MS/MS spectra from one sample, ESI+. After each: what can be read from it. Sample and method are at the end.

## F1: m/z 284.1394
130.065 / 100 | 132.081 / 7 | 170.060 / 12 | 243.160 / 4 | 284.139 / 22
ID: [M+H]+, C16H17N3O2, O=C1NC(Cc2c[nH]c3ccccc23)C(=O)N2CCCC12, cyclo(L-Trp-L-Pro) [level 2]. tR 3.9 min.
Peak assignments: 130.065: C9H8N+ indolylmethyl (quinolinium) | 132.081: C9H10N+ (piece *Cc1c[nH]c2ccccc12) | 170.060: C11H8NO+ | 284.139: precursor

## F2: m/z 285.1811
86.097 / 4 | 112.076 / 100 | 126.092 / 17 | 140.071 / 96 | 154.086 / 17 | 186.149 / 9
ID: C14H25N2O4+; most likely C14H24N2O4 as [M+H]+. No structure assigned. Class: Carboxylic acids and derivatives. Estimated probability 0.94. tR 4.1 min.
Peak assignments: 86.097: C5H12N+ | 112.076: C6H10NO+ | 126.092: C7H12NO+ | 140.071: C7H10NO2+ | 154.086: C8H12NO2+ | 186.149: C10H20NO2+

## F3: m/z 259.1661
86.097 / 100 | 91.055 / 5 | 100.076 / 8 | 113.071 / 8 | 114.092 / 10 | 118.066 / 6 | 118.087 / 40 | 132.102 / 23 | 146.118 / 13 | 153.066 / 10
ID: C12H23N2O4+; most likely C12H22N2O4 as [M+H]+. No structure assigned. Class: Carboxylic acids and derivatives. Estimated probability 0.96. tR 4.2 min.
Peak assignments: 86.097: C5H12N+ | 91.055: C7H7+ | 100.076: C5H10NO+ | 113.071: C5H9N2O+ | 114.092: C6H12NO+ | 118.066: C8H8N+ | 118.087: C5H12NO2+ | 132.102: C6H14NO2+ | 146.118: C7H16NO2+

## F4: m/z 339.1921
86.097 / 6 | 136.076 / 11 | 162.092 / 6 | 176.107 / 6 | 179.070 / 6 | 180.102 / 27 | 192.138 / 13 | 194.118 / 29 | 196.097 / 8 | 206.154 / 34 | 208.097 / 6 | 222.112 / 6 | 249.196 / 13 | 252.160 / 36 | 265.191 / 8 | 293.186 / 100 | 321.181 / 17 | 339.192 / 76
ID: C17H27N2O5+; most likely C17H26N2O5 as [M+H]+. No structure assigned. Class: Carboxylic acids and derivatives. Estimated probability 0.90. tR 4.2 min.
Peak assignments: 86.097: C5H12N+ | 136.076: C8H10NO+ | 162.092: C10H12NO+ | 176.107: C11H14NO+ | 179.070: C10H11O3+ | 180.102: C10H14NO2+ | 192.138: C12H18NO+ | 194.118: C11H16NO2+ | 196.097: C10H14NO3+ | 206.154: C13H20NO+ | 208.097: C11H14NO3+ | 222.112: C12H16NO3+ | 249.196: C15H25N2O+ | 252.160: C14H22NO3+ | 265.191: C15H25N2O2+ | 293.186: C16H25N2O3+ | 321.181: C17H25N2O4+ | 339.192: precursor

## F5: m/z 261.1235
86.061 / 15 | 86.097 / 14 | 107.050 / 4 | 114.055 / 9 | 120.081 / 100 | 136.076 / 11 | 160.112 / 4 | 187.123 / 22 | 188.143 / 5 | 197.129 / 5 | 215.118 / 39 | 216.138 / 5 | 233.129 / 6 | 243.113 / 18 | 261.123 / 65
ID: The ion is C14H17N2O3+. Class: Carboxylic acids and derivatives. Estimated probability 1.00. tR 4.3 min.
Peak assignments: 86.061: C4H8NO+ | 86.097: C5H12N+ | 107.050: C7H7O+ | 114.055: C5H8NO2+ | 120.081: C8H10N+ | 136.076: C8H10NO+ | 160.112: C11H14N+ | 187.123: C12H15N2+ | 215.118: C13H15N2O+ | 233.129: C13H17N2O2+ | 243.113: C14H15N2O2+ | 261.123: precursor

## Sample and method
Organism: Alteromonas
Instrument: Q Exactive
Preparation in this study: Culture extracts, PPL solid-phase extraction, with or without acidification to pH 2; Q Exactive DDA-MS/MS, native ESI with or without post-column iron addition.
Genotype: wild type
Medium: iron-supplemented medium
Extract: PPL SPE, acidified to pH 2
Dataset: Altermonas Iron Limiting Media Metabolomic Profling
Keywords: Altermonas, Petrobactin, Siderophores, Metabolomics
MassIVE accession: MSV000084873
